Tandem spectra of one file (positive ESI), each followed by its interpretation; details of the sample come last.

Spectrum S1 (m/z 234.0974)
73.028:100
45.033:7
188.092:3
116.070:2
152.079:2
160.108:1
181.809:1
Ion formula C9H16NO6+; adduct and structure open. Class: Carboxylic acids and derivatives.
Fragment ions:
  73.028 = C3H5O2+
  45.033 = C2H5O+

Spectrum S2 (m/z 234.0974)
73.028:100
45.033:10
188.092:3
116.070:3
Ion formula C9H16NO6+; adduct and structure open.
Fragment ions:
  73.028 = C3H5O2+
  45.033 = C2H5O+

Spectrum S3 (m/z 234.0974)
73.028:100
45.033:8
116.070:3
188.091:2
Ion formula C9H16NO6+; adduct and structure open.
Fragment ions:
  73.028 = C3H5O2+
  45.033 = C2H5O+

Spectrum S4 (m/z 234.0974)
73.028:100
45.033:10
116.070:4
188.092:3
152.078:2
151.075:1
Ion formula C9H16NO6+; adduct and structure open. Class: Carboxylic acids and derivatives.
Fragment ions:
  116.070 = C5H10NO2+
  73.028 = C3H5O2+
  45.033 = C2H5O+

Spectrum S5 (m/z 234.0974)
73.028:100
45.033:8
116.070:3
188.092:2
Ion formula C9H16NO6+; adduct and structure open.
Fragment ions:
  73.028 = C3H5O2+
  45.033 = C2H5O+

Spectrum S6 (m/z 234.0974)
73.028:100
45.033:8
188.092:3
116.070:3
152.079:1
Ion formula C9H16NO6+; adduct and structure open.
Fragment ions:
  73.028 = C3H5O2+
  45.033 = C2H5O+

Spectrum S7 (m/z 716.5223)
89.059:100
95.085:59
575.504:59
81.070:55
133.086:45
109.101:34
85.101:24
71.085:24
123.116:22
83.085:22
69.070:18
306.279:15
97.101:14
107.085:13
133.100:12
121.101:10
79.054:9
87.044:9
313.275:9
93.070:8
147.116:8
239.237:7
PE 34:2, C39H74NO8P, [M+H]+; phosphatidylethanolamine by its class-specific fragments.
Fragment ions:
  575.504 = C37H67O4+
  306.279 = C20H36NO+
  239.237 = C16H31O+
  147.116 = C11H15+
  133.100 = C10H13+
  123.116 = C9H15+
  121.101 = C9H13+
  109.101 = C8H13+
  107.085 = C8H11+
  97.101 = C7H13+
  95.085 = C7H11+
  93.070 = C7H9+
  87.044 = C4H7O2+
  85.101 = C6H13+
  83.085 = C6H11+
  81.070 = C6H9+
  79.054 = C6H7+
  71.085 = C5H11+
  69.070 = C5H9+

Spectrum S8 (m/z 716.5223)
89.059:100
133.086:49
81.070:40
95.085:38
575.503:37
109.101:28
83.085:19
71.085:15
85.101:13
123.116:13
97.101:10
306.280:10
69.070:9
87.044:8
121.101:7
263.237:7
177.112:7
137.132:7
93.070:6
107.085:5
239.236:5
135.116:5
Fragments are those of a phosphatidylethanolamine. Mass fits PE 34:2, C39H74NO8P, as [M+H]+.
Fragment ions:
  575.503 = C37H67O4+
  263.237 = C18H31O+
  239.236 = C16H31O+
  137.132 = C10H17+
  135.116 = C10H15+
  123.116 = C9H15+
  121.101 = C9H13+
  109.101 = C8H13+
  107.085 = C8H11+
  97.101 = C7H13+
  95.085 = C7H11+
  93.070 = C7H9+
  87.044 = C4H7O2+
  85.101 = C6H13+
  83.085 = C6H11+
  81.070 = C6H9+
  71.085 = C5H11+
  69.070 = C5H9+

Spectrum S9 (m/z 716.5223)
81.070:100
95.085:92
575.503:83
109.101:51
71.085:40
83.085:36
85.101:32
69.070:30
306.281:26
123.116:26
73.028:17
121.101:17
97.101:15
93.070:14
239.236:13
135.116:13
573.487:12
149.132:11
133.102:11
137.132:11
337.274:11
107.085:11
Lipid: PE 34:2 (C39H74NO8P, [M+H]+).
Fragment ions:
  575.503 = C37H67O4+
  573.487 = C37H65O4+
  337.274 = C21H37O3+
  239.236 = C16H31O+
  149.132 = C11H17+
  137.132 = C10H17+
  135.116 = C10H15+
  133.102 = C10H13+
  123.116 = C9H15+
  121.101 = C9H13+
  109.101 = C8H13+
  107.085 = C8H11+
  97.101 = C7H13+
  95.085 = C7H11+
  93.070 = C7H9+
  85.101 = C6H13+
  83.085 = C6H11+
  81.070 = C6H9+
  73.028 = C3H5O2+
  71.085 = C5H11+
  69.070 = C5H9+

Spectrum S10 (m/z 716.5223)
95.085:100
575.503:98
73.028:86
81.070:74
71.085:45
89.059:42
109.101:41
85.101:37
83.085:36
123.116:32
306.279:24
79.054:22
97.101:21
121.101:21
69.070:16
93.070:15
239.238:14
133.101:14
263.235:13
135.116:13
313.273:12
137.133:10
phosphatidylethanolamine; PE 34:2; C39H74NO8P; [M+H]+. Sum composition; the individual chains are not resolved.
Fragment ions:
  575.503 = C37H67O4+
  313.273 = C19H37O3+
  306.279 = C20H36NO+
  137.133 = C10H17+
  135.116 = C10H15+
  133.101 = C10H13+
  123.116 = C9H15+
  121.101 = C9H13+
  109.101 = C8H13+
  97.101 = C7H13+
  95.085 = C7H11+
  93.070 = C7H9+
  85.101 = C6H13+
  83.085 = C6H11+
  81.070 = C6H9+
  79.054 = C6H7+
  73.028 = C3H5O2+
  71.085 = C5H11+
  69.070 = C5H9+

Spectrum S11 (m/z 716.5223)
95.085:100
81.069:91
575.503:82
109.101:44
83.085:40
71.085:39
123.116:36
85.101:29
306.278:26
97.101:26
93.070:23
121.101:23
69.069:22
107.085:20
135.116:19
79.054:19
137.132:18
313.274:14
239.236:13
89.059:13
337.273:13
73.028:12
Lipid: PE 34:2 (C39H74NO8P, [M+H]+). Sum composition; the individual chains are not resolved.
Fragment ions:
  575.503 = C37H67O4+
  337.273 = C21H37O3+
  313.274 = C19H37O3+
  306.278 = C20H36NO+
  239.236 = C16H31O+
  137.132 = C10H17+
  135.116 = C10H15+
  123.116 = C9H15+
  121.101 = C9H13+
  109.101 = C8H13+
  107.085 = C8H11+
  97.101 = C7H13+
  95.085 = C7H11+
  93.070 = C7H9+
  85.101 = C6H13+
  83.085 = C6H11+
  81.069 = C6H9+
  79.054 = C6H7+
  73.028 = C3H5O2+
  71.085 = C5H11+
  69.069 = C5H9+

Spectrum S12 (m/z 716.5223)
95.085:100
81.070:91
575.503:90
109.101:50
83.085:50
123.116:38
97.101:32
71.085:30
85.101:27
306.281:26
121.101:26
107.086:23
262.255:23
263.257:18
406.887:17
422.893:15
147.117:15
PE 34:2, C39H74NO8P, [M+H]+; phosphatidylethanolamine by its class-specific fragments.
Fragment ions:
  575.503 = C37H67O4+
  147.117 = C11H15+
  123.116 = C9H15+
  121.101 = C9H13+
  109.101 = C8H13+
  107.086 = C8H11+
  97.101 = C7H13+
  95.085 = C7H11+
  85.101 = C6H13+
  83.085 = C6H11+
  81.070 = C6H9+
  71.085 = C5H11+
